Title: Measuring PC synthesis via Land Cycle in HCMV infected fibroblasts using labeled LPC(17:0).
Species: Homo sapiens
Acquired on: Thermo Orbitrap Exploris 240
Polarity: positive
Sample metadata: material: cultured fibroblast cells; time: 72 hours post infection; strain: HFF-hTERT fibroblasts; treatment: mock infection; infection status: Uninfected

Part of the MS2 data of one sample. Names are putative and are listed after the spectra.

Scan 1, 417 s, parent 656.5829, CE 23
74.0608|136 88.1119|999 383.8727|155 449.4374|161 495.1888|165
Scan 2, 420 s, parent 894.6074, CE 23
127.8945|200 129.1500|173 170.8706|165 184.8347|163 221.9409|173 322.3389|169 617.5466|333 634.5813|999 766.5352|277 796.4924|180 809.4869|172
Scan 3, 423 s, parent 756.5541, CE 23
184.0731|999(C5H15NO4P+) 185.0768|18 299.0616|25 429.0883|15 503.1067|11

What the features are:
1 (656.5829): Composition C39H78NO6+; not identified further.
2 (894.6074): Fragments are those of a phosphatidylinositol. Mass fits PI 37:2, C46H85O13P, as [M+NH4]+.
3 (756.5541): PC 34:3, C42H78NO8P, [M+H]+; phosphatidylcholine by its class-specific fragments.
